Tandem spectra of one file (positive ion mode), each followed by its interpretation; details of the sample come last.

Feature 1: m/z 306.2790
{"mz_array": [278.2837,96.0808,306.2794,279.2871,138.0905,108.0798,94.0652,280.2878,97.0847,109.0879,136.0756,110.0955,137.0803,81.0579,120.0820,288.2715], "intensity_array": [100.0,36.9,36.1,18.6,4.1,3.8,2.9,2.5,2.3,2.3,2.1,1.9,1.9,1.4,1.2,1.0], "ion": ["C19H36N+ (loss of CO)","C6H10N+","C20H36NO+ precursor","","C8H12NO+","","","","","","","","","","",""]}
Interpretation: C20H36NO+; most likely C20H35NO as [M+H]+. No structure assigned. tR 542 s.

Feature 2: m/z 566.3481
{"mz_array": [184.0727,425.3267,426.3313,392.2928,427.3365,341.3030,184.1712,310.3119,294.3201,85.1021,104.1055,564.6208,109.1013], "intensity_array": [100.0,72.5,24.5,13.9,12.6,11.9,11.3,10.2,8.4,6.1,6.1,6.0,5.2], "ion": ["","C25H45O5+","","C20H43NO4P+","","","","","","","","","C8H13+"]}
Interpretation: The ion is C27H53NO9P+. Class: Glycerophospholipids. tR 479 s.

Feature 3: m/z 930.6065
{"mz_array": [627.5352,628.5366,326.0602,341.3054,290.0408,629.5432,188.0913,928.5873,220.0367,342.3074,930.6011,846.5634,625.5206,304.0805,308.0509,206.0193,203.1801,626.5212,206.1031,268.0574,327.0660,267.2699], "intensity_array": [100.0,48.8,30.8,28.6,12.2,10.3,8.9,8.1,7.5,7.3,7.3,7.0,7.0,5.2,4.9,4.8,4.7,3.8,3.7,3.6,3.2,3.1], "ion": ["C41H71O4+","","","C21H41O3+","C14H10O7+•","","C8H14NO4+","","C7H11NO5P+","","C49H89NO13P+ precursor","C48H81NO9P+ (loss of CH8O4)","","C15H14NO6+","","","","","","","",""]}
Interpretation: The ion is C49H89NO13P+. Class: Glycerophospholipids. tR 789 s.

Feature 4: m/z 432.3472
{"mz_array": [386.3421,387.3438,184.0736,311.2955,120.0812,119.0728,368.3304,103.0524,144.0823,388.3477,430.3218], "intensity_array": [100.0,41.0,26.9,17.7,13.7,9.9,8.8,5.6,4.5,4.5,3.6], "ion": ["C26H44NO+ (loss of CH2O2)","","","","C8H10N+","","C26H42N+ (loss of CH2O2 + H2O)","","","",""]}
Interpretation: C27H46NO3+; most likely C27H45NO3 as [M+H]+. No structure assigned. tR 504 s.

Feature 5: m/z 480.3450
{"mz_array": [184.0731,104.1068,480.3449,124.9995,181.0257,240.0996,86.0964,166.0622,185.0765,105.1101,241.1029,98.9841,339.2899,182.0293,71.0735,87.0996,126.0025,167.0661,224.1053,143.0102], "intensity_array": [100.0,76.6,74.0,53.0,34.0,27.6,22.7,14.3,6.2,4.6,3.0,2.6,2.5,1.9,1.6,1.5,1.5,1.4,1.1,1.1], "ion": ["","C5H14NO+","C24H51NO6P+ precursor","C2H6O4P+","C5H10O5P+","C8H19NO5P+","C5H12N+","C5H13NO3P+","","","","","","","","","","","",""]}
Interpretation: The ion is C24H51NO6P+. Class: Glycerophospholipids. tR 437 s.

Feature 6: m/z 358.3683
{"mz_array": [358.3677,340.3578,106.0862,88.0757,341.3623,314.3423,70.0654,102.0908], "intensity_array": [100.0,13.4,5.8,5.7,3.5,2.1,1.9,1.9], "ion": ["C22H48NO2+ precursor","C22H46NO+ (loss of H2O)","","","","","",""]}
Interpretation: The ion is C22H48NO2+. tR 474 s.

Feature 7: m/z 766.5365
{"mz_array": [184.0730,625.5191,341.3057,626.5227,201.1631,627.5284,764.5149,342.3076,387.2882,164.0083,763.5031,364.2568,267.2116,131.0858,341.2511,385.2742,458.2375,602.5275,171.1159,117.0694,766.5267,125.0002], "intensity_array": [100.0,24.1,19.5,13.8,8.8,8.0,7.6,6.8,6.3,6.2,4.4,4.4,4.2,3.9,3.9,3.8,3.8,3.5,3.5,3.4,3.4,3.3], "ion": ["","C41H69O4+","","","C15H21+","","","","C25H39O3+","","","","","","","","","","","","",""]}
Interpretation: The ion is C43H77NO8P+. tR 614 s.

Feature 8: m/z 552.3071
{"mz_array": [184.0729,509.2632,185.0766,510.2622,195.0037,389.3078,491.2546,552.3058,124.9982,550.6294,429.2995,120.9658,411.2858,511.2724,390.3117,104.1060,339.2899,86.0972,492.2618,186.0754,241.1306,340.2921], "intensity_array": [100.0,64.0,19.0,18.6,12.4,12.0,11.4,10.8,7.0,6.8,6.3,6.1,5.5,5.5,4.9,4.7,4.7,4.2,3.0,3.0,3.0,2.8], "ion": ["","C25H43NaO7P+ (loss of C2H5N)","","","","","","C27H48NNaO7P+ precursor","","","","","C25H40NaO3+","","","C5H14NO+","","C5H12N+","","","",""]}
Interpretation: The ion is C27H48NNaO7P+. Class: Glycerophospholipids. tR 441 s.

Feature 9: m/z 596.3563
{"mz_array": [455.3362,184.0731,456.3395,341.3043,189.0755,115.0388,267.2678,87.0433,95.0840,342.3110,140.0684,123.1147,124.9979,457.3391,310.3103,241.1267,171.0636,85.1019,137.1300,109.1006,251.0266,268.2742], "intensity_array": [100.0,46.8,33.3,18.8,15.1,15.0,8.9,8.6,4.6,4.5,4.4,4.2,3.0,2.8,2.6,2.1,2.0,1.9,1.8,1.8,1.7,1.5], "ion": ["C26H47O6+","","","C21H41O3+","C8H13O5+","C5H7O3+","C18H35O+","C4H7O2+","","","","","","","","","","","","","",""]}
Interpretation: The ion is C28H55NO10P+. tR 469 s.

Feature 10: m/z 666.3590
{"mz_array": [461.2645,666.3574,184.0737,630.3388,462.2661,341.3052,228.0838,290.0401,443.2516,504.3069,546.3202,246.0959,206.0190,648.3459,308.0498,326.0618,444.2599,631.3425,342.3079,547.3266,463.2746,367.3218], "intensity_array": [100.0,48.3,29.8,28.5,23.7,21.3,20.0,17.1,17.0,9.4,8.9,7.9,7.3,7.3,7.2,6.7,6.5,6.2,5.6,4.7,4.1,3.5], "ion": ["","C29H58NNaO12P+ precursor","","","","C21H41O3+","C8H15NNaO5+","C8H14NNaO7P+","C21H41NaO6P+","","","C10H16NO6+","C4H10NNaO5P+","C29H56NNaO11P+ (loss of H2O)","","","","","","","",""]}
Interpretation: C29H58NNaO12P+; most likely C29H58NO12P as [M+Na]+. No structure assigned. Class: Glycerophospholipids. tR 448 s.
Possible structures for C29H58NO12P [M+Na]+ (probability): CCCCCCCCCCCCCCCCCC(=O)OCC(O)COP(=O)(O)OCCNCC1(O)OCC(O)C(O)C1O: 0.11; CCCCCCCCCCCCCCCCCC(=O)OCC(O)COP(=O)(O)OCCNC1OC(CO)C(O)C(O)C1O (in silico): 0.05; CCCCCCCCCCCCCCCCCC(=O)OC(CO)COP(=O)(O)OCCNCC1(O)OCC(O)C(O)C1O: 0.04; not listed: 0.80

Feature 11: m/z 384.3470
{"mz_array": [338.3421,339.3452,320.3318,324.3279,384.3442,321.3331,184.0759,340.3488,110.0951,266.2840,310.3489,95.0835,114.0678,72.0794,123.0397,254.2845,350.3038,336.3278], "intensity_array": [100.0,27.5,16.2,5.6,3.3,3.3,3.2,2.9,2.8,2.7,2.7,1.8,1.6,1.4,1.3,1.3,1.2,1.1], "ion": ["C22H44NO+ (loss of CH2O2)","","","","C23H46NO3+ precursor","","","","","","","","","","","","",""]}
Interpretation: C23H46NO3+; most likely C23H45NO3 as [M+H]+. No structure assigned. tR 479 s.
Possible structures for C23H45NO3 [M+H]+ (probability): 2-amino-8-oxotricosanoic acid, CCCCCCCCCCCCCCCC(=O)CCCCCC(N)C(=O)O: 0.14; 23-amino-23-oxotricosanoic acid, NC(=O)CCCCCCCCCCCCCCCCCCCCCC(=O)O: 0.06; not listed: 0.80

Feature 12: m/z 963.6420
{"mz_array": [482.3240,341.3055,464.3138,483.3277,342.3092,421.2711,216.0632,465.3166,310.3097,484.3302,343.3100,184.0728,198.0532,422.2752,311.3113,466.3173], "intensity_array": [100.0,85.3,27.5,25.9,20.8,9.1,6.6,5.8,4.9,3.4,3.0,2.9,1.5,1.4,1.0,1.0], "ion": ["C23H49NO7P+","C21H41O3+","","","","C21H42O6P+","C5H15NO6P+","","C20H40NO+","","","","","","",""]}
Interpretation: The ion is C46H97N2O14P2+. Class: Glycerophospholipids. tR 460 s.

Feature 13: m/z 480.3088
{"mz_array": [339.2896,104.1066,184.0731,340.2936,308.2949,124.9994,86.0965,309.2993,155.0103,265.2533,341.2955,98.9838,95.0850,121.1006,313.2752,83.0856,109.1015,135.1164,173.0210,166.0613,247.2421,97.1009], "intensity_array": [100.0,35.6,31.1,25.6,18.2,9.6,5.1,5.0,4.8,4.5,3.8,3.3,3.1,3.0,2.7,2.6,2.6,2.5,2.1,2.1,2.0,2.0], "ion": ["C21H39O3+","C5H14NO+","","","C20H38NO+","C2H6O4P+","C5H12N+","","C3H8O5P+","","","","","","","","","","","","",""]}
Interpretation: The ion is C23H47NO7P+. Class: Glycerophospholipids. tR 434 s.

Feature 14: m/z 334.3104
{"mz_array": [306.3154,334.3090,96.0811,307.3193,308.3203,138.0913,159.1190], "intensity_array": [100.0,51.5,23.1,15.6,5.1,4.1,3.1], "ion": ["C21H40N+ (loss of CO)","C22H40NO+ precursor","C6H10N+","","","C8H12NO+",""]}
Interpretation: The ion is C22H40NO+. tR 577 s.

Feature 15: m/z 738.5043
{"mz_array": [184.0732,164.0072,738.5024,597.4848,695.4619,601.5183,575.5044,120.9651,598.4885,599.5045,576.5114,696.4602,602.5223,600.5023,439.2230,306.2755,263.2363,577.5068,265.2565,109.1018,121.0996,337.2723], "intensity_array": [100.0,84.1,74.6,73.2,49.0,47.3,42.8,31.9,29.5,27.1,19.2,15.1,14.8,14.0,9.2,8.7,8.5,7.2,6.5,6.2,6.0,5.6], "ion": ["","C2H8NNaO4P+","C39H74NNaO8P+ precursor","","C37H69NaO8P+ (loss of C2H5N)","","","","","","","","","","","C18H37NNaO+","C18H31O+","","","C8H13+","","C21H37O3+"]}
Interpretation: The ion is C39H74NNaO8P+. Class: Glycerophospholipids. tR 568 s.

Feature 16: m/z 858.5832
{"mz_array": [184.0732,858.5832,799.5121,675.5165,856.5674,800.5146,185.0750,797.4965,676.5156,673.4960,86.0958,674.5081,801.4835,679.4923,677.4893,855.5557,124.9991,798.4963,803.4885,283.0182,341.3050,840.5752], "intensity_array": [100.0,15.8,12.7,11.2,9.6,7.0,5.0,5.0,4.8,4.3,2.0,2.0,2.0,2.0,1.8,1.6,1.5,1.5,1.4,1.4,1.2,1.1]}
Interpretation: Not annotated. tR 542 s.

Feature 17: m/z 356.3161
{"mz_array": [310.3105,292.2996,311.3146,282.3153,293.3034,312.3148,72.0811,95.0854,238.2543,226.2538,110.0950,356.3154], "intensity_array": [100.0,17.3,16.2,3.6,2.9,2.5,1.7,1.6,1.6,1.3,1.2,1.2], "ion": ["C20H40NO+ (loss of CH2O2)","C20H38N+ (loss of CH2O2 + H2O)","","","","","","","","","","C21H42NO3+ precursor"]}
Interpretation: C21H42NO3+; most likely C21H41NO3 as [M+H]+. No structure assigned. tR 439 s.

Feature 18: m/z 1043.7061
{"mz_array": [184.0731,522.3534,523.3554,544.3375,1043.7074,185.0771,104.1070,545.3410,485.2628,524.3588,518.3228,186.0749,504.3426,519.3284,568.3358,546.3505,124.9977,705.4493,339.2958], "intensity_array": [100.0,48.1,15.0,13.9,12.4,5.2,4.8,4.5,4.1,2.8,2.2,2.1,2.1,1.8,1.8,1.5,1.4,1.2,1.2], "ion": ["","","","","C52H105N2O14P2+ precursor","","C5H14NO+","","","","","","","","","","","",""]}
Interpretation: The ion is C52H105N2O14P2+. Class: Glycerophospholipids. tR 431 s.

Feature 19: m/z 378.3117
{"mz_array": [360.3008,378.3110,114.0658,361.3038,335.1915,332.3062,184.0726,334.2871,317.1810,289.2624,335.3010,353.1994,333.3061,115.0674,362.3046,250.2520,124.0863,318.1782,95.0852,305.2928,336.1958,86.0691], "intensity_array": [100.0,85.7,48.5,22.1,11.0,8.9,8.8,6.8,6.3,5.2,3.8,3.5,3.3,2.8,2.7,2.5,2.5,2.4,1.8,1.7,1.6,1.5], "ion": ["C22H38N3O+ (loss of H2O)","C22H40N3O2+ precursor","C4H8N3O+","","","C21H38N3+ (loss of CH2O2)","","","","C19H33N2+ (loss of C3H7NO2)","","","","","","","","","","","",""]}
Interpretation: The ion is C22H40N3O2+. tR 433 s.

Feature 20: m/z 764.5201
{"mz_array": [184.0730,164.0076,623.4995,764.5173,601.5167,624.5035,721.4780,761.4977,120.9653,602.5186,383.2607,722.4795,140.0684,579.4417,703.4239,762.5003,185.0748,131.0855,384.2626,342.3064,707.4661,279.2657], "intensity_array": [100.0,57.9,40.5,32.2,22.3,17.0,14.4,14.3,12.1,10.2,9.7,8.8,8.2,7.9,7.8,6.8,6.5,5.4,5.4,5.0,4.8,4.6], "ion": ["","C2H8NNaO4P+","C39H68NaO4+","C41H76NNaO8P+ precursor","","","C39H71NaO8P+ (loss of C2H5N)","","","","","","C5H11NNaO2+","C38H59O4+","","","","C10H11+","C19H40NNaO3P+","","","C17H36NaO+"]}
Interpretation: The ion is C41H76NNaO8P+. Class: Glycerophospholipids. tR 579 s.

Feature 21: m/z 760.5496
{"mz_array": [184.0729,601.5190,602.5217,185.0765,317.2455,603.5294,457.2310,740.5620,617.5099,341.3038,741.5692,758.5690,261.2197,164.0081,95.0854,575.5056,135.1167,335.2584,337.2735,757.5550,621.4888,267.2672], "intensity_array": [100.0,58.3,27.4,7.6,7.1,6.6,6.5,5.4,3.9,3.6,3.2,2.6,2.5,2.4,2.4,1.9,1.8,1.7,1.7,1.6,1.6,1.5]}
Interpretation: No annotation. tR 616 s.

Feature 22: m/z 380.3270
{"mz_array": [380.3265,362.3167,114.0659,363.3197,291.2809,348.2999,336.3020,364.3230,334.3227,292.2852,115.0691,184.0731,349.3055,124.0871,252.2711,360.3002,378.3106,337.3100,126.0665,335.3184,377.3502,152.0819], "intensity_array": [100.0,96.7,52.5,23.6,14.9,8.5,5.4,3.9,3.8,3.5,3.2,3.1,2.5,2.0,1.9,1.5,1.5,1.4,1.4,1.4,1.4,1.3], "ion": ["C22H42N3O2+ precursor","C22H40N3O+ (loss of H2O)","C4H8N3O+","","","C21H38N3O+ (loss of CH4O)","","","","","","","","","","","","","","","",""]}
Interpretation: C22H42N3O2+; most likely C22H41N3O2 as [M+H]+. No structure assigned. tR 461 s.

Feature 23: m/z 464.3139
{"mz_array": [292.2999,310.3101,293.3032,464.3132,311.3142,390.2751,446.3032,155.0093,184.0729,98.9838,84.0816,447.3052,109.1015,95.0856,81.0705,391.2767,294.3043,142.0264,97.1009], "intensity_array": [100.0,36.1,25.8,9.8,8.2,8.1,7.5,7.2,3.5,3.2,3.1,2.8,2.1,2.0,1.9,1.8,1.5,1.2,1.1], "ion": ["C20H38N+","C20H40NO+","","C23H47NO6P+ precursor","","C20H41NO4P+ (loss of C3H6O2)","C23H45NO5P+ (loss of H2O)","C3H8O5P+","","","","","","","","","","",""]}
Interpretation: C23H47NO6P+; most likely C23H46NO6P as [M+H]+. No structure assigned. Class: Glycerophospholipids. tR 444 s.
Possible structures for C23H46NO6P [M+H]+ (probability): CCCCCC=CCC=CCCCCCCCCNCCOP(=O)(O)OCC(O)CO (in silico): 0.14; not listed: 0.86

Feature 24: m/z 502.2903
{"mz_array": [339.2894,363.2897,120.9659,164.0088,459.2487,184.0732,340.2923,460.2538,140.0679,95.0851,195.0024,361.2699,107.0847,104.1068,502.2884,271.2424,109.1012,205.1949,332.2918,135.1163,93.0691,364.2978], "intensity_array": [100.0,31.9,28.5,28.2,27.8,23.2,18.5,13.5,10.7,10.2,8.7,8.1,7.2,7.1,6.8,6.7,6.7,6.5,6.3,5.6,5.3,4.7], "ion": ["C21H39O3+","","","C2H8NNaO4P+","C21H41NaO7P+ (loss of C2H5N)","","","","C5H11NNaO2+","C7H11+","C3H9NaO6P+","C21H38NaO3+","C8H11+","C5H14NO+","C23H46NNaO7P+ precursor","C20H31+","C8H13+","C15H25+","C20H39NNaO+","C10H15+","C7H9+","C19H43NO3P+"]}
Interpretation: The ion is C23H46NNaO7P+. tR 428 s.

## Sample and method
Source given for the study: food metagenome
Mass spectrometer: maXis
Preparation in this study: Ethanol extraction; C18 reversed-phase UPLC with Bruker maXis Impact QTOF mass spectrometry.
Run details: material: food; method: C18 RP-UPLC, Bruker maXis Impact QTOF; extract: ethanol
Project: ONR - Human Diet - QTOF
Accession: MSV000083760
